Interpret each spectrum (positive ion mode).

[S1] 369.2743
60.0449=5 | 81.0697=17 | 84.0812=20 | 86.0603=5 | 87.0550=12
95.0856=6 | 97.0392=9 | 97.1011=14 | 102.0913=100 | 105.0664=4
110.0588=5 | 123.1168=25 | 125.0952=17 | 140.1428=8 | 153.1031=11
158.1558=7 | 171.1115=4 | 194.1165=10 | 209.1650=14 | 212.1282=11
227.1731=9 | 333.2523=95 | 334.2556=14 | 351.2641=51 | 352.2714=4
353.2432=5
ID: The ion is C20H37N2O4+. Class: Carboxylic acids and derivatives. Confidence 0.98. Retention time: 6.3 min.
Fragment ions: m/z 60.0449 C2H6NO+; m/z 81.0697 C6H9+; m/z 84.0812 C5H10N+; m/z 86.0603 C4H8NO+; m/z 87.0550 C3H7N2O+; m/z 95.0856 C7H11+; m/z 97.0392 C4H5N2O+; m/z 97.1011 C7H13+; m/z 102.0913 C5H12NO+; m/z 105.0664 C3H9N2O2+; m/z 110.0588 C6H8NO+; m/z 123.1168 C9H15+; m/z 125.0952 C8H13O+; m/z 140.1428 C9H18N+; m/z 153.1031 C8H13N2O+; m/z 171.1115 C8H15N2O2+; m/z 194.1165 C11H16NO2+; m/z 209.1650 C12H21N2O+; m/z 212.1282 C11H18NO3+; m/z 227.1731 C12H23N2O2+; m/z 333.2523 C20H33N2O2+; m/z 351.2641 C20H35N2O3+; m/z 353.2432 C19H33N2O4+

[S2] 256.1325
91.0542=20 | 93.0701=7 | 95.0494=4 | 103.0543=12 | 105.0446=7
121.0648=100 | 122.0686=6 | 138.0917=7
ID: The ion is C16H18NO2+. Confidence 0.99. Retention time: 6.4 min.
Fragment ions: m/z 91.0542 C7H7+; m/z 93.0701 C7H9+; m/z 95.0494 C6H7O+; m/z 103.0543 C8H7+; m/z 121.0648 C8H9O+; m/z 138.0917 C8H12NO+

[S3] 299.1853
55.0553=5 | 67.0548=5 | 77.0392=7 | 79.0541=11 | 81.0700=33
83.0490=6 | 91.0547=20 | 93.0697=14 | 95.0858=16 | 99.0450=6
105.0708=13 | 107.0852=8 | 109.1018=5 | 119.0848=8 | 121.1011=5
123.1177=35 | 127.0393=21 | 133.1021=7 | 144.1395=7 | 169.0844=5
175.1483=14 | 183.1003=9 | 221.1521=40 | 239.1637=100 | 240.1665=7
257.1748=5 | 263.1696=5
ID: Likely formula C16H26O5 ([M+H]+, ion C16H27O5+). Confidence 0.87. Retention time: 6.4 min.
Fragment ions: m/z 55.0553 C4H7+; m/z 67.0548 C5H7+; m/z 77.0392 C6H5+; m/z 79.0541 C6H7+; m/z 81.0700 C6H9+; m/z 83.0490 C5H7O+; m/z 91.0547 C7H7+; m/z 93.0697 C7H9+; m/z 95.0858 C7H11+; m/z 99.0450 C5H7O2+; m/z 105.0708 C8H9+; m/z 107.0852 C8H11+; m/z 109.1018 C8H13+; m/z 119.0848 C9H11+; m/z 121.1011 C9H13+; m/z 123.1177 C9H15+; m/z 127.0393 C6H7O3+; m/z 133.1021 C10H13+; m/z 169.0844 C9H13O3+; m/z 175.1483 C13H19+; m/z 183.1003 C10H15O3+; m/z 221.1521 C14H21O2+; m/z 239.1637 C14H23O3+; m/z 257.1748 C14H25O4+

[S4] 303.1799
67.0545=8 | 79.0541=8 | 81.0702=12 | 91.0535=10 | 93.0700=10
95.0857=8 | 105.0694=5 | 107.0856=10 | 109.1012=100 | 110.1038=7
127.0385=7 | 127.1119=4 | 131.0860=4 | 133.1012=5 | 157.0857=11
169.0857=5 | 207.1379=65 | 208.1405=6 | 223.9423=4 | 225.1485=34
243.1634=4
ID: Likely formula C15H26O6 ([M+H]+, ion C15H27O6+). Confidence 0.95. Retention time: 6.5 min.
Fragment ions: m/z 67.0545 C5H7+; m/z 79.0541 C6H7+; m/z 81.0702 C6H9+; m/z 91.0535 C7H7+; m/z 93.0700 C7H9+; m/z 95.0857 C7H11+; m/z 105.0694 C8H9+; m/z 107.0856 C8H11+; m/z 109.1012 C8H13+; m/z 127.0385 C6H7O3+; m/z 127.1119 C8H15O+; m/z 131.0860 C10H11+; m/z 133.1012 C10H13+; m/z 157.0857 C8H13O3+; m/z 169.0857 C9H13O3+; m/z 207.1379 C13H19O2+; m/z 225.1485 C13H21O3+

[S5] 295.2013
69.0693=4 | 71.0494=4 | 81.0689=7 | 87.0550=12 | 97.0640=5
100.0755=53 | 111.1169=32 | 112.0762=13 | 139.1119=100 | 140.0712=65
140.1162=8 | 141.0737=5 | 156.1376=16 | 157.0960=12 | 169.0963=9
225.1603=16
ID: The ion is C16H27N2O3+. Another ion of the same compound would help confirm this. Confidence 0.94. Retention time: 6.6 min.
Fragment ions: m/z 69.0693 C5H9+; m/z 71.0494 C4H7O+; m/z 81.0689 C6H9+; m/z 87.0550 C3H7N2O+; m/z 97.0640 C6H9O+; m/z 100.0755 C5H10NO+; m/z 111.1169 C8H15+; m/z 112.0762 C6H10NO+; m/z 139.1119 C9H15O+; m/z 140.0712 C7H10NO2+; m/z 156.1376 C9H18NO+; m/z 157.0960 C7H13N2O2+; m/z 169.0963 C8H13N2O2+; m/z 225.1603 C12H21N2O2+

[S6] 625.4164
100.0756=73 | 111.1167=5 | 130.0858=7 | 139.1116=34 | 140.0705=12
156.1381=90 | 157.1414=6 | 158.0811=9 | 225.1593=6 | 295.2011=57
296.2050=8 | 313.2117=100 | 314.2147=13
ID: Not annotated. Retention time: 6.6 min.

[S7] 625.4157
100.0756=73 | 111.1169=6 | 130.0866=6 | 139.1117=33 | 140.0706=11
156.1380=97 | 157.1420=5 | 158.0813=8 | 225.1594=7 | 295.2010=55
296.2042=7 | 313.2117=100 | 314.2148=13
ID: Not annotated. Retention time: 6.6 min.

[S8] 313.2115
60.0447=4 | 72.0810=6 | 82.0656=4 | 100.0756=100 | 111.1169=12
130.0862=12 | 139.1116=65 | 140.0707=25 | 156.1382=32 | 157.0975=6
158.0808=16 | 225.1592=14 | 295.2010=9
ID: The ion is C16H29N2O4+. Confidence 0.99. Retention time: 6.6 min.
Fragment ions: m/z 60.0447 C2H6NO+; m/z 72.0810 C4H10N+; m/z 82.0656 C5H8N+; m/z 100.0756 C5H10NO+; m/z 111.1169 C8H15+; m/z 130.0862 C6H12NO2+; m/z 139.1116 C9H15O+; m/z 140.0707 C7H10NO2+; m/z 156.1382 C9H18NO+; m/z 157.0975 C7H13N2O2+; m/z 158.0808 C7H12NO3+; m/z 225.1592 C12H21N2O2+; m/z 295.2010 C16H27N2O3+

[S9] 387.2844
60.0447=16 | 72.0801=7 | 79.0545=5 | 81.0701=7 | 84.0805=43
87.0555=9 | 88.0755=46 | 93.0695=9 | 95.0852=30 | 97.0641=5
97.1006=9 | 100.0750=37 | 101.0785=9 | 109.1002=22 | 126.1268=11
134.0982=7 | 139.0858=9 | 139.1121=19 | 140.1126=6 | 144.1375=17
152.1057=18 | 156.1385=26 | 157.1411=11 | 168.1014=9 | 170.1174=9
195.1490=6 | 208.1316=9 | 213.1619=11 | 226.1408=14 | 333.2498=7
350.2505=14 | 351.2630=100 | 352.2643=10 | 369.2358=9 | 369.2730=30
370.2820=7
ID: Best ion formula, uncertain: C20H39N2O5+. Confidence 0.61. Retention time: 6.7 min.
Fragment ions: m/z 60.0447 C2H6NO+; m/z 72.0801 C4H10N+; m/z 79.0545 C6H7+; m/z 81.0701 C6H9+; m/z 84.0805 C5H10N+; m/z 87.0555 C3H7N2O+; m/z 88.0755 C4H10NO+; m/z 93.0695 C7H9+; m/z 95.0852 C7H11+; m/z 97.0641 C6H9O+; m/z 97.1006 C7H13+; m/z 100.0750 C5H10NO+; m/z 109.1002 C8H13+; m/z 126.1268 C8H16N+; m/z 139.0858 C7H11N2O+; m/z 139.1121 C9H15O+; m/z 144.1375 C8H18NO+; m/z 152.1057 C9H14NO+; m/z 156.1385 C9H18NO+; m/z 168.1014 C9H14NO2+; m/z 170.1174 C9H16NO2+; m/z 195.1490 C11H19N2O+; m/z 208.1316 C12H18NO2+; m/z 351.2630 C20H35N2O3+; m/z 369.2730 C20H37N2O4+

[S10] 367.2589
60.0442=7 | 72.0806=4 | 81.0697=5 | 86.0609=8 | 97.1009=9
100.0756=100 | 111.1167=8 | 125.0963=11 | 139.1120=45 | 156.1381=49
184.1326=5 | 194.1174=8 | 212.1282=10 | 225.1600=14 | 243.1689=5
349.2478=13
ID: Best ion formula, uncertain: C20H35N2O4+. Confidence 0.78. Retention time: 6.7 min.
Fragment ions: m/z 60.0442 C2H6NO+; m/z 72.0806 C4H10N+; m/z 81.0697 C6H9+; m/z 86.0609 C4H8NO+; m/z 97.1009 C7H13+; m/z 100.0756 C5H10NO+; m/z 111.1167 C8H15+; m/z 125.0963 C8H13O+; m/z 139.1120 C9H15O+; m/z 156.1381 C9H18NO+; m/z 184.1326 C10H18NO2+; m/z 194.1174 C11H16NO2+; m/z 212.1282 C11H18NO3+; m/z 225.1600 C12H21N2O2+; m/z 243.1689 C12H23N2O3+; m/z 349.2478 C20H33N2O3+

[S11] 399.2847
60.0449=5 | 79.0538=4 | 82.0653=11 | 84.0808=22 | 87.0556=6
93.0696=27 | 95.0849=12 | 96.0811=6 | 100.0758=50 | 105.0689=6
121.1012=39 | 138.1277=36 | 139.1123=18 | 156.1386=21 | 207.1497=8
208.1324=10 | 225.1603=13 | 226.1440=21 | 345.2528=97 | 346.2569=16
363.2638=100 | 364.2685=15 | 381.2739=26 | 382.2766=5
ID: Likely formula C21H38N2O5 ([M+H]+, ion C21H39N2O5+). Confidence 0.93. Retention time: 6.7 min.
Fragment ions: m/z 60.0449 C2H6NO+; m/z 79.0538 C6H7+; m/z 82.0653 C5H8N+; m/z 84.0808 C5H10N+; m/z 87.0556 C3H7N2O+; m/z 93.0696 C7H9+; m/z 95.0849 C7H11+; m/z 96.0811 C6H10N+; m/z 100.0758 C5H10NO+; m/z 105.0689 C8H9+; m/z 121.1012 C9H13+; m/z 138.1277 C9H16N+; m/z 139.1123 C9H15O+; m/z 156.1386 C9H18NO+; m/z 207.1497 C12H19N2O+; m/z 208.1324 C12H18NO2+; m/z 225.1603 C12H21N2O2+; m/z 226.1440 C12H20NO3+; m/z 345.2528 C21H33N2O2+; m/z 363.2638 C21H35N2O3+; m/z 381.2739 C21H37N2O4+

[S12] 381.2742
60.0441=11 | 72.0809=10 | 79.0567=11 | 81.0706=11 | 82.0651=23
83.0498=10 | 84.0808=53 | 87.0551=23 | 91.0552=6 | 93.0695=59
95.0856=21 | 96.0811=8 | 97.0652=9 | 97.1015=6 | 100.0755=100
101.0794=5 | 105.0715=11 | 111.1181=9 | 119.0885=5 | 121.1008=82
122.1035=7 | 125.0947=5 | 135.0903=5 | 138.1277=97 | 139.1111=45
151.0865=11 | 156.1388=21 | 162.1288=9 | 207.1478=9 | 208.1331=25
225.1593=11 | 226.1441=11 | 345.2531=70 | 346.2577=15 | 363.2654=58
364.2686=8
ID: The ion is C21H37N2O4+. Confidence 0.93. Possibly an in-source product of S11. Retention time: 6.7 min.
Fragment ions: m/z 60.0441 C2H6NO+; m/z 72.0809 C4H10N+; m/z 81.0706 C6H9+; m/z 82.0651 C5H8N+; m/z 83.0498 C5H7O+; m/z 84.0808 C5H10N+; m/z 87.0551 C3H7N2O+; m/z 91.0552 C7H7+; m/z 93.0695 C7H9+; m/z 95.0856 C7H11+; m/z 96.0811 C6H10N+; m/z 97.0652 C6H9O+; m/z 97.1015 C7H13+; m/z 100.0755 C5H10NO+; m/z 111.1181 C8H15+; m/z 121.1008 C9H13+; m/z 125.0947 C8H13O+; m/z 135.0903 C8H11N2+; m/z 138.1277 C9H16N+; m/z 139.1111 C9H15O+; m/z 151.0865 C8H11N2O+; m/z 156.1388 C9H18NO+; m/z 162.1288 C11H16N+; m/z 207.1478 C12H19N2O+; m/z 208.1331 C12H18NO2+; m/z 225.1593 C12H21N2O2+; m/z 226.1441 C12H20NO3+; m/z 345.2531 C21H33N2O2+; m/z 363.2654 C21H35N2O3+

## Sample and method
Organism: Streptomyces coelicolor
MS platform: ESI-qQTOF Impact II
Run details: genotype: heterologous expression of epn/tmc cluster; medium: A1 medium; strain: M1146-epn/tmc; extract: ethyl acetate crude extract; method: positive mode LC-MS/MS
Dataset: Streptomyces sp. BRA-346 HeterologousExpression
